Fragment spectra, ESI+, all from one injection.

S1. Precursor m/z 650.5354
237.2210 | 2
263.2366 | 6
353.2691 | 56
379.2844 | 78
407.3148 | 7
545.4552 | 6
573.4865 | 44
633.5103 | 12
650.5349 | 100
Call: C39H72NO6+; most likely C39H68O6 as [M+NH4]+. No structure assigned. Class: Glycerolipids. (p = 0.93). Retention time: 7.5 min.
Peak formulas, by exact mass: 263.2366 = C18H31O+; 353.2691 = C21H37O4+; 379.2844 = C23H39O4+; 407.3148 = C25H43O4+; 545.4552 = C35H61O4+; 573.4865 = C37H65O4+ (C2H7NO2 lost); 633.5103 = C39H69O6+ (NH3 lost); 650.5349 = C39H72NO6+ (precursor)

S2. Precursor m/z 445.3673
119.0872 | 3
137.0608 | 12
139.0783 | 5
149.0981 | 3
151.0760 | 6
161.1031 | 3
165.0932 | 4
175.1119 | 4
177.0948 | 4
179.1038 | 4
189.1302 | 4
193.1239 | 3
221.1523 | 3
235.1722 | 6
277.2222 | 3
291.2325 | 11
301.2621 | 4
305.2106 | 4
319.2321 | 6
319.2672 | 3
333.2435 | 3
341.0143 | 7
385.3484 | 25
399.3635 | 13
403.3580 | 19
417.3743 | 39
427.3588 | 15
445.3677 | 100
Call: The ion is C29H49O3+. Class: Prenol lipids. (p = 0.97). Retention time: 7.1 min.
Peak formulas, by exact mass: 137.0608 = C8H9O2+; 151.0760 = C9H11O2+; 175.1119 = C12H15O+; 291.2325 = C19H31O2+; 305.2106 = C19H29O3+; 333.2435 = C21H33O3+; 385.3484 = C27H45O+ (C2H4O2 lost); 399.3635 = C28H47O+ (CH2O2 lost); 403.3580 = C27H47O2+ (C2H2O lost); 417.3743 = C28H49O2+ (CO lost); 427.3588 = C29H47O2+ (H2O lost); 445.3677 = C29H49O3+ (precursor)

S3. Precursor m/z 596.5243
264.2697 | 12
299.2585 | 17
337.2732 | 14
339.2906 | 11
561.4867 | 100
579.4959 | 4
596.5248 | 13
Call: Best ion formula, uncertain: C36H70NO5+. Retention time: 7.4 min.
Peak formulas, by exact mass: 264.2697 = C18H34N+; 299.2585 = C18H35O3+; 337.2732 = C21H37O3+; 339.2906 = C21H39O3+; 561.4867 = C36H65O4+ (H2O + NH3 lost); 596.5248 = C36H70NO5+ (precursor)

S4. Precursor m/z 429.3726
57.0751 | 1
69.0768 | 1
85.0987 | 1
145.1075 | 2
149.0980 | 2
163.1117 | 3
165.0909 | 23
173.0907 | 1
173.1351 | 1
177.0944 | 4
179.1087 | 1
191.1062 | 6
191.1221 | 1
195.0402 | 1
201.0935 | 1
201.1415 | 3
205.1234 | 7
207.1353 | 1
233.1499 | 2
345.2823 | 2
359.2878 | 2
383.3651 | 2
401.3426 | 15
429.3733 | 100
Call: The ion is C29H49O2+. (p = 0.99). Retention time: 5.2 min.
Peak formulas, by exact mass: 163.1117 = C11H15O+; 165.0909 = C10H13O2+; 191.1062 = C12H15O2+; 205.1234 = C13H17O2+; 401.3426 = C27H45O2+ (C2H4 lost); 429.3733 = C29H49O2+ (precursor)

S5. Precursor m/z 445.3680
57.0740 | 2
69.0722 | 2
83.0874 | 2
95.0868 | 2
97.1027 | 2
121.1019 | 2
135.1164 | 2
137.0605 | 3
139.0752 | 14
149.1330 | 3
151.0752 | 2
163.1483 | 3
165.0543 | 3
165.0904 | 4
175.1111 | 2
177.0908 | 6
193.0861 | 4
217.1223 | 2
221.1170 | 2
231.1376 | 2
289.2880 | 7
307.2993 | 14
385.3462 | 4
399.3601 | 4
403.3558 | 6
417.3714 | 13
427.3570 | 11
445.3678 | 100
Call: The ion is C29H49O3+. (p = 0.98). Retention time: 4.9 min.
Peak formulas, by exact mass: 121.1019 = C9H13+; 135.1164 = C10H15+; 137.0605 = C8H9O2+; 139.0752 = C8H11O2+; 149.1330 = C11H17+; 151.0752 = C9H11O2+; 163.1483 = C12H19+; 165.0543 = C9H9O3+; 165.0904 = C10H13O2+; 175.1111 = C12H15O+; 177.0908 = C11H13O2+; 193.0861 = C11H13O3+; 217.1223 = C14H17O2+; 221.1170 = C13H17O3+; 231.1376 = C15H19O2+; 289.2880 = C21H37+; 307.2993 = C21H39O+; 385.3462 = C27H45O+ (C2H4O2 lost); 399.3601 = C28H47O+ (CH2O2 lost); 403.3558 = C27H47O2+ (C2H2O lost); 417.3714 = C28H49O2+ (CO lost); 427.3570 = C29H47O2+ (H2O lost); 445.3678 = C29H49O3+ (precursor)

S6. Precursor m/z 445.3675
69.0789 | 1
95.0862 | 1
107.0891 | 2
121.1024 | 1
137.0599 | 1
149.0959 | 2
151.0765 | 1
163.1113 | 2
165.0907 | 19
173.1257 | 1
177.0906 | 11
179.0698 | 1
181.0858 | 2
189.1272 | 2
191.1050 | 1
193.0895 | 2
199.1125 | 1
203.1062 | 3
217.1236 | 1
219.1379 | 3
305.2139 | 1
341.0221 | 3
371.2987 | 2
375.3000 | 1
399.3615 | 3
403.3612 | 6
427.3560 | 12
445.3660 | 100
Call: The ion is C29H49O3+. (p = 0.98). Retention time: 3.4 min.
Peak formulas, by exact mass: 95.0862 = C7H11+; 121.1024 = C9H13+; 137.0599 = C8H9O2+; 149.0959 = C10H13O+; 151.0765 = C9H11O2+; 163.1113 = C11H15O+; 165.0907 = C10H13O2+; 177.0906 = C11H13O2+; 179.0698 = C10H11O3+; 181.0858 = C10H13O3+; 189.1272 = C13H17O+; 199.1125 = C14H15O+; 203.1062 = C13H15O2+; 217.1236 = C14H17O2+; 219.1379 = C14H19O2+; 399.3615 = C28H47O+ (CH2O2 lost); 427.3560 = C29H47O2+ (H2O lost); 445.3660 = C29H49O3+ (precursor)

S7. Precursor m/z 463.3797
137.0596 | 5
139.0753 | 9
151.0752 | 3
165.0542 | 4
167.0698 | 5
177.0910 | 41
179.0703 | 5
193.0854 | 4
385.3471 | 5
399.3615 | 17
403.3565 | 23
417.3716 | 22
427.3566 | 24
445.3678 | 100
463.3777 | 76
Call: The ion is C29H51O4+. (p = 1.00). Retention time: 3.4 min.
Peak formulas, by exact mass: 137.0596 = C8H9O2+; 139.0753 = C8H11O2+; 165.0542 = C9H9O3+; 167.0698 = C9H11O3+; 177.0910 = C11H13O2+; 179.0703 = C10H11O3+; 385.3471 = C27H45O+ (C2H6O3 lost); 399.3615 = C28H47O+ (CH2O2 + H2O lost); 403.3565 = C27H47O2+ (C2H4O2 lost); 417.3716 = C28H49O2+ (CH2O2 lost); 427.3566 = C29H47O2+ (2 H2O lost); 445.3678 = C29H49O3+ (H2O lost); 463.3777 = C29H51O4+ (precursor)

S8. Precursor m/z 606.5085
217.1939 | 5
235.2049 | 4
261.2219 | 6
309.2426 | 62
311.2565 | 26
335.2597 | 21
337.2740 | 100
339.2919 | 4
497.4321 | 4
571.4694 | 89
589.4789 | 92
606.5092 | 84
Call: diacylglycerol; DG 34:4; C37H64O5; [M+NH4]+. Retention time: 6.7 min.
Peak formulas, by exact mass: 261.2219 = C18H29O+; 309.2426 = C19H33O3+; 311.2565 = C19H35O3+; 335.2597 = C21H35O3+; 337.2740 = C21H37O3+; 339.2919 = C21H39O3+; 571.4694 = C37H63O4+ (H2O + NH3 lost); 606.5092 = C37H68NO5+ (precursor)

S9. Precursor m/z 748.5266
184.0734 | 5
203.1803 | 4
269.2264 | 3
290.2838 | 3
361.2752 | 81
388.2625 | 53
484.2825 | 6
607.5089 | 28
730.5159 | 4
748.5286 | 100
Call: The ion is C43H75NO7P+. Class: Glycerophospholipids. (p = 1.00). Retention time: 6.3 min.
Peak formulas, by exact mass: 184.0734 = C5H15NO4P+; 203.1803 = C15H23+; 361.2752 = C23H37O3+; 484.2825 = C25H43NO6P+; 607.5089 = C41H67O3+; 730.5159 = C43H73NO6P+ (H2O lost); 748.5286 = C43H75NO7P+ (precursor)

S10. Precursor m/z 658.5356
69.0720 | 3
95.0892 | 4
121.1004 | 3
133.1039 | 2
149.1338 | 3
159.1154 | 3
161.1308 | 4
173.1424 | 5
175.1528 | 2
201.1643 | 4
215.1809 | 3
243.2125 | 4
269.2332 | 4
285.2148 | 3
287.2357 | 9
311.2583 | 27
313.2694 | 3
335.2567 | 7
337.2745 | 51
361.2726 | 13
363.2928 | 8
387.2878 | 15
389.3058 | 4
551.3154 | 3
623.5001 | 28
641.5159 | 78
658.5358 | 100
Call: DG 38:6, C41H68O5, [M+NH4]+; diacylglycerol by its class-specific fragments. Retention time: 7.1 min.
Peak formulas, by exact mass: 201.1643 = C15H21+; 215.1809 = C16H23+; 243.2125 = C18H27+; 287.2357 = C20H31O+; 311.2583 = C19H35O3+; 335.2567 = C21H35O3+; 337.2745 = C21H37O3+; 361.2726 = C23H37O3+; 387.2878 = C25H39O3+; 389.3058 = C25H41O3+; 641.5159 = C41H69O5+ (NH3 lost); 658.5358 = C41H72NO5+ (precursor)

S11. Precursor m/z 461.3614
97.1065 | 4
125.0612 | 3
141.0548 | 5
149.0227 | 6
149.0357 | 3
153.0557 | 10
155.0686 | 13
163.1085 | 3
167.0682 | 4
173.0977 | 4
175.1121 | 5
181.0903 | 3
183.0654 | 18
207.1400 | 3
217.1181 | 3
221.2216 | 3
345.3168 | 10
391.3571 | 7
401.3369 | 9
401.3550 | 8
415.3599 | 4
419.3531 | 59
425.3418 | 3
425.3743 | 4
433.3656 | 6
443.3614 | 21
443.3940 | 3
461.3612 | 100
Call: The ion is C29H49O4+. This ion alone may not settle the call. (p = 0.94). Retention time: 5.7 min.
Peak formulas, by exact mass: 141.0548 = C7H9O3+; 149.0227 = C8H5O3+; 153.0557 = C8H9O3+; 175.1121 = C12H15O+; 183.0654 = C9H11O4+; 345.3168 = C24H41O+; 391.3571 = C26H47O2+ (C3H2O2 lost); 415.3599 = C28H47O2+ (CH2O2 lost); 419.3531 = C27H47O3+ (C2H2O lost); 425.3418 = C29H45O2+ (2 H2O lost); 433.3656 = C28H49O3+ (CO lost); 461.3612 = C29H49O4+ (precursor)

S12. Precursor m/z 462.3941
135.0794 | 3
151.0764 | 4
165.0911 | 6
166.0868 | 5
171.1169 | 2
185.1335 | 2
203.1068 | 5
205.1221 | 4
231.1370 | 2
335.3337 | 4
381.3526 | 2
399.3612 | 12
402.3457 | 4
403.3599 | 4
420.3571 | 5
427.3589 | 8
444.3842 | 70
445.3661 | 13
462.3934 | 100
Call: The ion is C29H52NO3+. (p = 0.94). Retention time: 4.1 min.
Peak formulas, by exact mass: 151.0764 = C9H11O2+; 165.0911 = C10H13O2+; 166.0868 = C9H12NO2+; 203.1068 = C13H15O2+; 205.1221 = C13H17O2+; 399.3612 = C28H47O+ (CH5NO2 lost); 403.3599 = C27H47O2+ (C2H5NO lost); 427.3589 = C29H47O2+ (H2O + NH3 lost); 444.3842 = C29H50NO2+ (H2O lost); 445.3661 = C29H49O3+ (NH3 lost); 462.3934 = C29H52NO3+ (precursor)

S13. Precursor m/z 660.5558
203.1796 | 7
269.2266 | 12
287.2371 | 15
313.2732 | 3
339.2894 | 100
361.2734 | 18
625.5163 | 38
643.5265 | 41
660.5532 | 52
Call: Fragments are those of a diacylglycerol. Mass fits DG 18:1_20:4, C41H70O5, as [M+NH4]+. Retention time: 7.6 min.
Peak formulas, by exact mass: 203.1796 = C15H23+; 269.2266 = C20H29+; 287.2371 = C20H31O+; 339.2894 = C21H39O3+; 361.2734 = C23H37O3+; 625.5163 = C41H69O4+ (H2O + NH3 lost); 643.5265 = C41H71O5+ (NH3 lost); 660.5532 = C41H74NO5+ (precursor)

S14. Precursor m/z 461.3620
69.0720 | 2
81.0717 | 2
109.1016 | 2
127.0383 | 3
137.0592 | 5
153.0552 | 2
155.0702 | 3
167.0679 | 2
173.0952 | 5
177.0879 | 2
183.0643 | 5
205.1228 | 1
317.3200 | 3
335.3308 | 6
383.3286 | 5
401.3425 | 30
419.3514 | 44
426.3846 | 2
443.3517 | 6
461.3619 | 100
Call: The ion is C29H49O4+. (p = 0.97). Retention time: 4.2 min.
Peak formulas, by exact mass: 127.0383 = C6H7O3+; 137.0592 = C8H9O2+; 153.0552 = C8H9O3+; 155.0702 = C8H11O3+; 173.0952 = C12H13O+; 183.0643 = C9H11O4+; 317.3200 = C23H41+; 335.3308 = C23H43O+; 401.3425 = C27H45O2+ (C2H4O2 lost); 419.3514 = C27H47O3+ (C2H2O lost); 443.3517 = C29H47O3+ (H2O lost); 461.3619 = C29H49O4+ (precursor)

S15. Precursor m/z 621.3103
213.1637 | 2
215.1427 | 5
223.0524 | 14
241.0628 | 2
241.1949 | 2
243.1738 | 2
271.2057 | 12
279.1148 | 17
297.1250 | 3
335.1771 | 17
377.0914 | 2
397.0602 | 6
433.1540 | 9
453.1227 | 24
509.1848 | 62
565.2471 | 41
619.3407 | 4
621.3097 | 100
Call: C33H51O7P2+; most likely C33H50O7P2 as [M+H]+. No structure assigned. Class: Benzene and substituted derivatives. (p = 0.95). Retention time: 4.7 min.
Possible structures for C33H50O7P2 [M+H]+ (probability): CC(C)(C)c1ccc(OP2OCC3(CO2)COP(=O)(Oc2ccc(C(C)(C)C)cc2C(C)(C)C)OC3)c(C(C)(C)C)c1 (0.30); CC(C)(C)c1ccc(OP2(=O)OCC3(CO2)COP(=O)(c2ccc(C(C)(C)C)cc2C(C)(C)C)OC3)c(C(C)(C)C)c1 (in silico) (0.04); other (0.66)
Peak formulas, by exact mass: 215.1427 = C15H19O+; 223.0524 = C11H12O3P+; 271.2057 = C19H27O+; 279.1148 = C15H20O3P+; 297.1250 = C15H22O4P+; 397.0602 = C17H19O7P2+; 433.1540 = C19H31O7P2+; 453.1227 = C21H27O7P2+; 509.1848 = C25H35O7P2+; 565.2471 = C29H43O7P2+ (C4H8 lost); 621.3097 = C33H51O7P2+ (precursor)

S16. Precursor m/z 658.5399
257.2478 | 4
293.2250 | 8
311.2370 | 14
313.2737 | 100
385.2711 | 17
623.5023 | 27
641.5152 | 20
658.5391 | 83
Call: [M+NH4]+ of DG 16:0_22:6, C41H68O5 (rule-based lipid annotation). Retention time: 7.5 min.
Peak formulas, by exact mass: 293.2250 = C22H29+; 311.2370 = C22H31O+; 313.2737 = C19H37O3+; 623.5023 = C41H67O4+ (H2O + NH3 lost); 641.5152 = C41H69O5+ (NH3 lost); 658.5391 = C41H72NO5+ (precursor)

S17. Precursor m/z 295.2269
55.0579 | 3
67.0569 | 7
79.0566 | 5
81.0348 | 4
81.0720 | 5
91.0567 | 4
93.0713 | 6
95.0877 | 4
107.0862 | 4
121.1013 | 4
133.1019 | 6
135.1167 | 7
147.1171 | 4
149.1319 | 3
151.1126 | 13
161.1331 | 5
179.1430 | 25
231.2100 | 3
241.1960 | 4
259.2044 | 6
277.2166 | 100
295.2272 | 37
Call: C18H31O3+; most likely C18H30O3 as [M+H]+. No structure assigned. (p = 0.90). Retention time: 0.8 min.
Peak formulas, by exact mass: 133.1019 = C10H13+; 135.1167 = C10H15+; 147.1171 = C11H15+; 151.1126 = C10H15O+; 161.1331 = C12H17+; 179.1430 = C12H19O+; 259.2044 = C18H27O+ (2 H2O lost); 277.2166 = C18H29O2+ (H2O lost); 295.2272 = C18H31O3+ (precursor)

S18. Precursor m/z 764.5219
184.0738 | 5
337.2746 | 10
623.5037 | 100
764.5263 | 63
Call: The ion is C43H75NO8P+. Class: Glycerophospholipids. (p = 0.99). Retention time: 6.0 min.
Peak formulas, by exact mass: 184.0738 = C5H15NO4P+; 337.2746 = C21H37O3+; 623.5037 = C41H67O4+; 764.5263 = C43H75NO8P+ (precursor)

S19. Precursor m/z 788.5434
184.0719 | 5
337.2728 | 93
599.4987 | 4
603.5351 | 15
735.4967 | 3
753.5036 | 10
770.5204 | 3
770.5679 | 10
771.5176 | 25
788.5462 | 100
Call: C42H79NO10P+; most likely C42H75O10P as [M+NH4]+. No structure assigned. Class: Glycerophospholipids. (p = 0.94). Retention time: 4.8 min.
Peak formulas, by exact mass: 337.2728 = C21H37O3+; 603.5351 = C39H71O4+; 753.5036 = C42H74O9P+ (H2O + NH3 lost); 771.5176 = C42H76O10P+ (NH3 lost); 788.5462 = C42H79NO10P+ (precursor)

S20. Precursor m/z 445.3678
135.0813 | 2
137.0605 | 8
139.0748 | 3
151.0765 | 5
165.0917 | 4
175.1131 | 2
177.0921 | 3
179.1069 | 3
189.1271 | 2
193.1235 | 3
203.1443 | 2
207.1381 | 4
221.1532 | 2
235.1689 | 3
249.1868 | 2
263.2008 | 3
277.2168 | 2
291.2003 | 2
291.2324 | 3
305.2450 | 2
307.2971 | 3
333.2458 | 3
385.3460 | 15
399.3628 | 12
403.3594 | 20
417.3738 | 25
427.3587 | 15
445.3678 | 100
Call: The ion is C29H49O3+. (p = 0.97). Retention time: 5.2 min.
Peak formulas, by exact mass: 135.0813 = C9H11O+; 137.0605 = C8H9O2+; 139.0748 = C8H11O2+; 151.0765 = C9H11O2+; 165.0917 = C10H13O2+; 175.1131 = C12H15O+; 177.0921 = C11H13O2+; 179.1069 = C11H15O2+; 189.1271 = C13H17O+; 193.1235 = C12H17O2+; 203.1443 = C14H19O+; 207.1381 = C13H19O2+; 221.1532 = C14H21O2+; 235.1689 = C15H23O2+; 249.1868 = C16H25O2+; 263.2008 = C17H27O2+; 277.2168 = C18H29O2+; 291.2324 = C19H31O2+; 385.3460 = C27H45O+ (C2H4O2 lost); 399.3628 = C28H47O+ (CH2O2 lost); 403.3594 = C27H47O2+ (C2H2O lost); 417.3738 = C28H49O2+ (CO lost); 427.3587 = C29H47O2+ (H2O lost); 445.3678 = C29H49O3+ (precursor)

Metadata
Sample origin: Rattus norvegicus
Method: QTOF positive mode
Material: mammary gland fat pad
Title: Metabolomics Workbench ST000661 - GNPS - CHOICE clinical weight loss study
